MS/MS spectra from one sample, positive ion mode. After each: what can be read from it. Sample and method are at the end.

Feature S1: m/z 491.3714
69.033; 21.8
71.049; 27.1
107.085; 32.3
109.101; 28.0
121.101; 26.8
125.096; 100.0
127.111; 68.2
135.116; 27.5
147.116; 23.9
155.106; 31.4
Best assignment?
Composition C30H51O5+; not identified further. (p = 1.00). tR 6.0 min.
Peak assignments: 155.106 C9H15O2+; 147.116 C11H15+; 135.116 C10H15+; 127.111 C8H15O+; 125.096 C8H13O+; 109.101 C8H13+; 107.085 C8H11+; 71.049 C4H7O+; 69.033 C4H5O+

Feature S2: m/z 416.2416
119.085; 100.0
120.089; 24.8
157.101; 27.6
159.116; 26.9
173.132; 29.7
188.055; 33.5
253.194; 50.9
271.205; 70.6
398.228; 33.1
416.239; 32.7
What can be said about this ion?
C24H34NO5+; most likely C24H33NO5 as [M+H]+. No structure assigned. (p = 0.85). tR 6.2 min.
Peak assignments: 416.239 precursor; 271.205 C19H27O+; 253.194 C19H25+; 188.055 C7H10NO5+; 173.132 C13H17+; 159.116 C12H15+; 157.101 C12H13+; 119.085 C9H11+

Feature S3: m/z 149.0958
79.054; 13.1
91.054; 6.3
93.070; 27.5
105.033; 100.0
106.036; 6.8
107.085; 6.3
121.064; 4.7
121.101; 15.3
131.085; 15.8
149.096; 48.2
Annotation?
Composition C10H13O+; not identified further. (p = 1.00). tR 6.1 min.
Peak assignments: 149.096 precursor; 131.085 C10H11+ (loss of H2O); 121.064 C8H9O+ (loss of C2H4); 107.085 C8H11+ (loss of C2H2O); 105.033 C7H5O+ (loss of C3H8); 93.070 C7H9+ (loss of C3H4O); 91.054 C7H7+ (loss of C3H6O); 79.054 C6H7+ (loss of C4H6O)

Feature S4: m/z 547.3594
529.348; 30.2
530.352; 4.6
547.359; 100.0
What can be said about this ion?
C30H52NaO7+; most likely C30H52O7 as [M+Na]+. No structure assigned. (p = 0.99). tR 6.1 min.
Peak assignments: 547.359 precursor; 529.348 C30H50NaO6+ (loss of H2O)

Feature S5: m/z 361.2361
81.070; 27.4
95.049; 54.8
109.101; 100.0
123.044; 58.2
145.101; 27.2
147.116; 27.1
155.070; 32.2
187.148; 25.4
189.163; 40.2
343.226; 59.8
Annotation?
Composition C22H33O4+; not identified further. (p = 1.00). tR 5.8 min.
Peak assignments: 343.226 C22H31O3+ (loss of H2O); 189.163 C14H21+; 187.148 C14H19+; 155.070 C8H11O3+; 147.116 C11H15+; 145.101 C11H13+; 123.044 C7H7O2+; 109.101 C8H13+; 95.049 C6H7O+; 81.070 C6H9+

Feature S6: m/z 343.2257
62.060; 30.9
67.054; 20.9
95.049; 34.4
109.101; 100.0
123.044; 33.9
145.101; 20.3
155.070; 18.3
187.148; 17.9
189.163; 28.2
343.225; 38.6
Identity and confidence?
Composition C22H31O3+; not identified further. (p = 1.00). tR 5.9 min.
Peak assignments: 343.225 precursor; 189.163 C14H21+; 187.148 C14H19+; 155.070 C8H11O3+; 145.101 C11H13+; 123.044 C7H7O2+; 109.101 C8H13+; 95.049 C6H7O+; 67.054 C5H7+

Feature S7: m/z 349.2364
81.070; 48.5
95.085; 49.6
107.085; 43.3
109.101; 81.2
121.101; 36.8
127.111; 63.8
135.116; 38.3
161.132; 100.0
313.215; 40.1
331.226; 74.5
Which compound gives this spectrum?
Composition C21H33O4+; not identified further. (p = 1.00). tR 5.9 min.
Peak assignments: 331.226 C21H31O3+ (loss of H2O); 313.215 C21H29O2+ (loss of 2 H2O); 161.132 C12H17+; 135.116 C10H15+; 127.111 C8H15O+; 109.101 C8H13+; 107.085 C8H11+; 95.085 C7H11+; 81.070 C6H9+

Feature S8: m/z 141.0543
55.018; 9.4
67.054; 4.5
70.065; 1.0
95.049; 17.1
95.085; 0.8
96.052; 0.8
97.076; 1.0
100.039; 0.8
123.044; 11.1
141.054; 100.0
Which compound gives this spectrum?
C7H9O3+; most likely C7H8O3 as [M+H]+. No structure assigned. (p = 0.96). tR 5.8 min.
Peak assignments: 141.054 precursor; 123.044 C7H7O2+ (loss of H2O); 95.049 C6H7O+ (loss of CH2O2); 67.054 C5H7+ (loss of C2H2O3); 55.018 C3H3O+ (loss of C4H6O2)

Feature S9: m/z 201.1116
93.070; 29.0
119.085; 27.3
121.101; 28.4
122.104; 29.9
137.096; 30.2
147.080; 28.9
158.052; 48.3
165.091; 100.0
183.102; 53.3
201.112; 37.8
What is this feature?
C10H17O4+; most likely C10H16O4 as [M+H]+. No structure assigned. (p = 0.94). tR 6.0 min.
Peak assignments: 201.112 precursor; 183.102 C10H15O3+ (loss of H2O); 165.091 C10H13O2+ (loss of 2 H2O); 147.080 C10H11O+ (loss of 3 H2O); 137.096 C9H13O+ (loss of CH2O2 + H2O); 119.085 C9H11+ (loss of CH6O4); 93.070 C7H9+

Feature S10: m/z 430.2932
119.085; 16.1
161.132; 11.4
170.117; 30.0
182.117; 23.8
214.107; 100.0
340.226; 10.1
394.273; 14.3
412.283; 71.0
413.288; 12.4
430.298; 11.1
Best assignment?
C26H39NO4, [M+H]+, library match (level 2). SMILES CCC(C)c1c(O)c(C(=O)C2C3C(C)CC(C)CC3C=CC2C2(C)OC2C)c(O)n1C. tR 6.1 min.
Peak assignments: 430.298 precursor; 412.283 C26H38NO3+ (loss of H2O); 394.273 C26H36NO2+ (loss of 2 H2O); 340.226 C22H30NO2+ (loss of C4H10O2); 214.107 C10H16NO4+; 182.117 C10H16NO2+; 170.117 C9H16NO2+ (*c1c(O)c(C(C)CC)n(C)c1O); 161.132 C12H17+; 119.085 C9H11+

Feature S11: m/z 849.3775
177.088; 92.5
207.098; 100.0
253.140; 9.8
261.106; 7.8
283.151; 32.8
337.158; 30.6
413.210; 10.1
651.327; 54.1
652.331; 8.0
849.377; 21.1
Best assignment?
No annotation. tR 6.2 min.

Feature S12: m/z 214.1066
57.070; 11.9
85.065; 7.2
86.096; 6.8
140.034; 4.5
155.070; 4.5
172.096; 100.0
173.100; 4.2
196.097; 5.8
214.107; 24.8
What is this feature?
Composition C10H16NO4+; not identified further. (p = 1.00). tR 6.0 min.
Peak assignments: 214.107 precursor; 196.097 C10H14NO3+ (loss of H2O); 172.096 C8H14NO3+ (loss of C2H2O); 155.070 C8H11O3+ (loss of C2H5NO); 140.034 C6H6NO3+ (loss of C4H10O); 86.096 C5H12N+; 85.065 C5H9O+; 57.070 C4H9+

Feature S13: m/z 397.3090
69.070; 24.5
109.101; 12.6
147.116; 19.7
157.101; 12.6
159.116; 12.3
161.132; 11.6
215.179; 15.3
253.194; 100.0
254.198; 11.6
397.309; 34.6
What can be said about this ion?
Composition C27H41O2+; not identified further. (p = 1.00). tR 6.1 min.
Peak assignments: 397.309 precursor; 253.194 C19H25+; 215.179 C16H23+; 161.132 C12H17+; 159.116 C12H15+; 157.101 C12H13+; 147.116 C11H15+; 109.101 C8H13+; 69.070 C5H9+

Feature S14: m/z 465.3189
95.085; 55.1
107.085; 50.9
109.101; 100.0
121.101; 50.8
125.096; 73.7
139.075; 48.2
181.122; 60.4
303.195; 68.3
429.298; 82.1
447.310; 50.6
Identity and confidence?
Composition C27H45O6+; not identified further. (p = 0.99). tR 6.0 min.
Peak assignments: 447.310 C27H43O5+ (loss of H2O); 429.298 C27H41O4+ (loss of 2 H2O); 303.195 C19H27O3+; 181.122 C11H17O2+; 139.075 C8H11O2+; 125.096 C8H13O+; 109.101 C8H13+; 107.085 C8H11+; 95.085 C7H11+

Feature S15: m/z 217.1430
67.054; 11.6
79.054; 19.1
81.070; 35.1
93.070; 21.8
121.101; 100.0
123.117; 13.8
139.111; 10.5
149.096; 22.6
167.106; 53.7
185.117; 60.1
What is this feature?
C11H21O4+; most likely C11H20O4 as [M+H]+. No structure assigned. (p = 0.97). tR 6.2 min.
Peak assignments: 185.117 C10H17O3+ (loss of CH4O); 167.106 C10H15O2+ (loss of CH6O2); 149.096 C10H13O+ (loss of CH8O3); 139.111 C9H15O+ (loss of C2H6O3); 123.117 C9H15+ (loss of C2H6O4); 93.070 C7H9+; 81.070 C6H9+; 79.054 C6H7+; 67.054 C5H7+

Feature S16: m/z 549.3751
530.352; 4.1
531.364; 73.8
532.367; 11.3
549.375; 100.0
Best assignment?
C30H54NaO7+; most likely C30H54O7 as [M+Na]+. No structure assigned. (p = 0.98). tR 6.0 min.
Peak assignments: 549.375 precursor; 531.364 C30H52NaO6+ (loss of H2O)
Possible structures for C30H54O7 [M+Na]+ (probability): CC(=CCCC=C(C)CC(O)C(O)C1(C)CCC(C(C)(C)O)O1)CCC(O)C1(C)CCC(C(C)(C)O)O1 (in silico): 0.04; CC(C)C(CCC(C)C1CC(O)C2C1(C)CCC1C2(O)CC(O)C2(O)CC(O)CCC12C)C(O)C(C)O: 0.04; CC(=CCCC(C)(O)C(O)CCC(C)=CCCC=C(C)CC(O)C(O)C(C)(O)CCC=C(C)CO)CO (in silico): 0.03; not listed: 0.89

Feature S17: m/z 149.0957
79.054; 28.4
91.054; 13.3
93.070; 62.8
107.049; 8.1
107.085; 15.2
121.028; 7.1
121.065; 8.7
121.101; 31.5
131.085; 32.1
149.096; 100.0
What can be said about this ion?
Composition C10H13O+; not identified further. (p = 1.00). tR 5.9 min.
Peak assignments: 149.096 precursor; 131.085 C10H11+ (loss of H2O); 121.065 C8H9O+ (loss of C2H4); 107.085 C8H11+ (loss of C2H2O); 107.049 C7H7O+ (loss of C3H6); 93.070 C7H9+ (loss of C3H4O); 91.054 C7H7+ (loss of C3H6O); 79.054 C6H7+ (loss of C4H6O)

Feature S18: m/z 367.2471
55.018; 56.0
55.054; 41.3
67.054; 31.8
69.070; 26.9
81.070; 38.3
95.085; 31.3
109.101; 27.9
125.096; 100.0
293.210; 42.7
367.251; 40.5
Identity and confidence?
Composition C21H35O5+; not identified further. (p = 1.00). tR 6.0 min.
Peak assignments: 293.210 C18H29O3+ (loss of C3H6O2); 125.096 C8H13O+; 109.101 C8H13+; 95.085 C7H11+; 81.070 C6H9+; 69.070 C5H9+; 67.054 C5H7+; 55.054 C4H7+; 55.018 C3H3O+

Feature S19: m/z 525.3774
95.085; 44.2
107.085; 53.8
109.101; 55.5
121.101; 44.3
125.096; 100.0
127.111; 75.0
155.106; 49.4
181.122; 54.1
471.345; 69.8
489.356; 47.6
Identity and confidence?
C30H53O7+; most likely C30H52O7 as [M+H]+. No structure assigned. Class: Prenol lipids. (p = 0.96). tR 6.0 min.
Peak assignments: 489.356 C30H49O5+ (loss of 2 H2O); 471.345 C30H47O4+ (loss of 3 H2O); 181.122 C11H17O2+; 155.106 C9H15O2+; 127.111 C8H15O+; 125.096 C8H13O+; 109.101 C8H13+; 107.085 C8H11+; 95.085 C7H11+
Possible structures for C30H52O7 [M+H]+ (probability): Pseudodehydrothyrsiferol, C=C(CCC(O)C1(C)CCC(C(C)(C)O)O1)C1CCC2OC(C3(C)CCC(C(C)(C)O)O3)CCC2(C)O1: 0.08; CC(CO)C1CCC(C)(C2CCC(C)(C3CCC(C4(C)CCC(C5(C)CCC(C(C)(C)O)O5)O4)O3)O2)O1: 0.03; not listed: 0.89

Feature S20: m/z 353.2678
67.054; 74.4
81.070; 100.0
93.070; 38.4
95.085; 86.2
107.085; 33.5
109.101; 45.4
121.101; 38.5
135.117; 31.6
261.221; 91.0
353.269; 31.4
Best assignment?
[M+H]+ of MG 18:3, C21H36O4. (p = 0.93). tR 5.9 min.
Peak assignments: 353.269 precursor; 261.221 C18H29O+ (loss of C3H8O3); 135.117 C10H15+; 109.101 C8H13+; 107.085 C8H11+; 95.085 C7H11+; 93.070 C7H9+; 81.070 C6H9+; 67.054 C5H7+

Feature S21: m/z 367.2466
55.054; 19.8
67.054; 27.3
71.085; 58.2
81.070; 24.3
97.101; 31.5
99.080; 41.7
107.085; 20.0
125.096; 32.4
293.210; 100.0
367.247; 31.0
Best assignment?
Composition C21H35O5+; not identified further. (p = 0.96). tR 5.8 min.
Peak assignments: 367.247 precursor; 293.210 C18H29O3+ (loss of C3H6O2); 125.096 C8H13O+; 107.085 C8H11+; 99.080 C6H11O+; 97.101 C7H13+; 81.070 C6H9+; 71.085 C5H11+; 67.054 C5H7+; 55.054 C4H7+

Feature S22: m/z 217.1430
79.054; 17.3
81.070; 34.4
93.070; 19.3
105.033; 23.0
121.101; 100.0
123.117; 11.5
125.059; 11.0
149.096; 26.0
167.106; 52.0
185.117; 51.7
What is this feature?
C11H21O4+; most likely C11H20O4 as [M+H]+. No structure assigned. (p = 0.96). tR 6.0 min.
Peak assignments: 185.117 C10H17O3+ (loss of CH4O); 167.106 C10H15O2+ (loss of CH6O2); 149.096 C10H13O+ (loss of CH8O3); 123.117 C9H15+ (loss of C2H6O4); 105.033 C7H5O+; 93.070 C7H9+; 81.070 C6H9+; 79.054 C6H7+

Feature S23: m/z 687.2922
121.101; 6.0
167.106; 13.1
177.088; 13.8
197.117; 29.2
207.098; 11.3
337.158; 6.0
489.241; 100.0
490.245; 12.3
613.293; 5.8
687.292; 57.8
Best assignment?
Not annotated. tR 6.0 min.

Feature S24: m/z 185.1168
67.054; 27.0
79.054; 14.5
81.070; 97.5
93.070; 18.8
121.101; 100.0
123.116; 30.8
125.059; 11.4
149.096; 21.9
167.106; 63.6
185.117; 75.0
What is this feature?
Composition C10H17O3+; not identified further. (p = 1.00). tR 6.1 min.
Peak assignments: 185.117 precursor; 167.106 C10H15O2+ (loss of H2O); 149.096 C10H13O+ (loss of 2 H2O); 125.059 C7H9O2+ (loss of C3H8O); 123.116 C9H15+ (loss of CH2O3); 93.070 C7H9+ (loss of C3H8O3); 81.070 C6H9+; 79.054 C6H7+; 67.054 C5H7+

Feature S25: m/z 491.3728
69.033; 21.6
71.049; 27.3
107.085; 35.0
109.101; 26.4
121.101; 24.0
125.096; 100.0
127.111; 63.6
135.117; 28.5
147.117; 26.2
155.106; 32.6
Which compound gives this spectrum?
Composition C30H51O5+; not identified further. (p = 1.00). tR 5.8 min.
Peak assignments: 155.106 C9H15O2+; 147.117 C11H15+; 135.117 C10H15+; 127.111 C8H15O+; 125.096 C8H13O+; 109.101 C8H13+; 107.085 C8H11+; 71.049 C4H7O+; 69.033 C4H5O+

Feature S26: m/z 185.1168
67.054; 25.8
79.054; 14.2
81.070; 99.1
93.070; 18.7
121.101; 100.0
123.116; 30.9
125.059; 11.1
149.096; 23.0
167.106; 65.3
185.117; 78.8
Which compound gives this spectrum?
Composition C10H17O3+; not identified further. (p = 1.00). tR 6.0 min.
Peak assignments: 185.117 precursor; 167.106 C10H15O2+ (loss of H2O); 149.096 C10H13O+ (loss of 2 H2O); 125.059 C7H9O2+ (loss of C3H8O); 123.116 C9H15+ (loss of CH2O3); 93.070 C7H9+ (loss of C3H8O3); 81.070 C6H9+; 79.054 C6H7+; 67.054 C5H7+

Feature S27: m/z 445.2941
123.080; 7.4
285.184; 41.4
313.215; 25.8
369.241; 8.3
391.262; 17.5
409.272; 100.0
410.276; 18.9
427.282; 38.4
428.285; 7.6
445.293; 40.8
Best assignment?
Composition C27H41O5+; not identified further. (p = 1.00). tR 5.9 min.
Peak assignments: 445.293 precursor; 427.282 C27H39O4+ (loss of H2O); 409.272 C27H37O3+ (loss of 2 H2O); 391.262 C27H35O2+ (loss of 3 H2O); 369.241 C24H33O3+ (loss of C3H8O2); 313.215 C21H29O2+; 285.184 C19H25O2+; 123.080 C8H11O+

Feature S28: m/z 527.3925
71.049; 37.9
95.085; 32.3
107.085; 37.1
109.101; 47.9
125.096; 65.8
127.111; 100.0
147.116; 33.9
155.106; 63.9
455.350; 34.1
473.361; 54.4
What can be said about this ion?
C30H55O7+; most likely C30H54O7 as [M+H]+. No structure assigned. (p = 0.93). tR 5.8 min.
Peak assignments: 473.361 C30H49O4+ (loss of 3 H2O); 455.350 C30H47O3+ (loss of H8O4); 155.106 C9H15O2+; 147.116 C11H15+; 127.111 C8H15O+; 125.096 C8H13O+; 109.101 C8H13+; 107.085 C8H11+; 95.085 C7H11+; 71.049 C4H7O+

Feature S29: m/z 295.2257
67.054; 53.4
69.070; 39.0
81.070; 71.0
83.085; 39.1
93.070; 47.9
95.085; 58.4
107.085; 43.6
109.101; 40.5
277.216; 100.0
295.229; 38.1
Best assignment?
Composition C18H31O3+; not identified further. (p = 1.00). tR 5.9 min.
Peak assignments: 295.229 precursor; 277.216 C18H29O2+ (loss of H2O); 109.101 C8H13+; 107.085 C8H11+; 95.085 C7H11+; 93.070 C7H9+; 83.085 C6H11+; 81.070 C6H9+; 69.070 C5H9+; 67.054 C5H7+

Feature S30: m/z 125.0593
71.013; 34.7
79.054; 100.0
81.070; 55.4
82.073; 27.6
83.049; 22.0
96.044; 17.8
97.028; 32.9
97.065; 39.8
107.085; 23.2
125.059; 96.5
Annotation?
Composition C7H9O2+; not identified further. (p = 1.00). tR 6.0 min.
Peak assignments: 125.059 precursor; 97.065 C6H9O+ (loss of CO); 97.028 C5H5O2+ (loss of C2H4); 83.049 C5H7O+ (loss of C2H2O); 81.070 C6H9+ (loss of CO2); 79.054 C6H7+ (loss of CH2O2); 71.013 C3H3O2+ (loss of C4H6)

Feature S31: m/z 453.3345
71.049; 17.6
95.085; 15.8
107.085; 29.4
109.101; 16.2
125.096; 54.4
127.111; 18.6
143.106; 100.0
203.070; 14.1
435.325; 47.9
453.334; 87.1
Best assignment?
Composition C30H45O3+; not identified further. (p = 1.00). tR 6.0 min.
Peak assignments: 453.334 precursor; 435.325 C30H43O2+ (loss of H2O); 203.070 C12H11O3+; 143.106 C8H15O2+; 127.111 C8H15O+; 125.096 C8H13O+; 109.101 C8H13+; 107.085 C8H11+; 95.085 C7H11+; 71.049 C4H7O+

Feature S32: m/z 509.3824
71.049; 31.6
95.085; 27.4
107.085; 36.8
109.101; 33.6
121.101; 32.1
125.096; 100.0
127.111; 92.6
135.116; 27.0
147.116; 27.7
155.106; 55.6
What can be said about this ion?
C30H53O6+; most likely C30H52O6 as [M+H]+. No structure assigned. (p = 0.85). tR 5.9 min.
Peak assignments: 155.106 C9H15O2+; 147.116 C11H15+; 135.116 C10H15+; 127.111 C8H15O+; 125.096 C8H13O+; 109.101 C8H13+; 107.085 C8H11+; 95.085 C7H11+; 71.049 C4H7O+

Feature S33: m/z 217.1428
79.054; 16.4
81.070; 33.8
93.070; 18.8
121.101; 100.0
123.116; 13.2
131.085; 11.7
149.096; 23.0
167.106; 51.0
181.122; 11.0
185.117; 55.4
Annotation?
C11H21O4+; most likely C11H20O4 as [M+H]+. No structure assigned. (p = 0.97). tR 5.8 min.
Peak assignments: 185.117 C10H17O3+ (loss of CH4O); 181.122 C11H17O2+ (loss of 2 H2O); 167.106 C10H15O2+ (loss of CH6O2); 149.096 C10H13O+ (loss of CH8O3); 131.085 C10H11+ (loss of CH10O4); 123.116 C9H15+ (loss of C2H6O4); 93.070 C7H9+; 81.070 C6H9+; 79.054 C6H7+

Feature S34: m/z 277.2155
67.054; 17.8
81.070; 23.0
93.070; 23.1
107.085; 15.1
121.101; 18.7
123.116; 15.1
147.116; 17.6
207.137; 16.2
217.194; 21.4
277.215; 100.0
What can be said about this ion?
Composition C18H29O2+; not identified further. May be an in-source fragment. (p = 1.00). tR 6.1 min.
Peak assignments: 277.215 precursor; 217.194 C16H25+ (loss of C2H4O2); 207.137 C13H19O2+ (loss of C5H10); 147.116 C11H15+; 123.116 C9H15+; 107.085 C8H11+; 93.070 C7H9+; 81.070 C6H9+; 67.054 C5H7+

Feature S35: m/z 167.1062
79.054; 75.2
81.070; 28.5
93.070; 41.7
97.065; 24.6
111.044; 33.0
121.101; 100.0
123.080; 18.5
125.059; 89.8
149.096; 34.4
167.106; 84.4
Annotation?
Composition C10H15O2+; not identified further. (p = 1.00). tR 6.0 min.
Peak assignments: 167.106 precursor; 149.096 C10H13O+ (loss of H2O); 125.059 C7H9O2+ (loss of C3H6); 123.080 C8H11O+ (loss of C2H4O); 111.044 C6H7O2+ (loss of C4H8); 97.065 C6H9O+ (loss of C4H6O); 93.070 C7H9+ (loss of C3H6O2); 81.070 C6H9+ (loss of C4H6O2); 79.054 C6H7+ (loss of C4H8O2)

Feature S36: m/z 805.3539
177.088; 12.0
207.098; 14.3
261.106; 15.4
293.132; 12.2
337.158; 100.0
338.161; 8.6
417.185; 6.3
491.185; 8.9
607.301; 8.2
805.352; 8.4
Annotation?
Unassigned. tR 5.9 min.

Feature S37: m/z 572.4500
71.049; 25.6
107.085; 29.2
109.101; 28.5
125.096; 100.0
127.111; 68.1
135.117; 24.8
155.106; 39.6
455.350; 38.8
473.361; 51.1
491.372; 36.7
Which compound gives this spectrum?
C32H62NO7+; most likely C32H58O7 as [M+NH4]+. No structure assigned. (p = 0.95). tR 5.9 min.
Peak assignments: 491.372 C30H51O5+ (loss of C2H11NO2); 473.361 C30H49O4+ (loss of C2H13NO3); 455.350 C30H47O3+; 155.106 C9H15O2+; 135.117 C10H15+; 127.111 C8H15O+; 125.096 C8H13O+; 109.101 C8H13+; 107.085 C8H11+; 71.049 C4H7O+

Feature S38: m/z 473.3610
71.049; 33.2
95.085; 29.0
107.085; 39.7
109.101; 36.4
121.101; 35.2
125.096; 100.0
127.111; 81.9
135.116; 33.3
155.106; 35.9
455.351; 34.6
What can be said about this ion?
Composition C30H49O4+; not identified further. May be an in-source fragment. (p = 1.00). tR 5.8 min.
Peak assignments: 455.351 C30H47O3+ (loss of H2O); 155.106 C9H15O2+; 135.116 C10H15+; 127.111 C8H15O+; 125.096 C8H13O+; 109.101 C8H13+; 107.085 C8H11+; 95.085 C7H11+; 71.049 C4H7O+

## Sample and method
Organism or sample type: Alternaria
Instrument: Q Exactive
Time: 3 weeks
Extract: ethyl acetate
Method: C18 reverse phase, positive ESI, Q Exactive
Material: fungal culture extract
Title: Chemical and Genetic Fungal Diversity
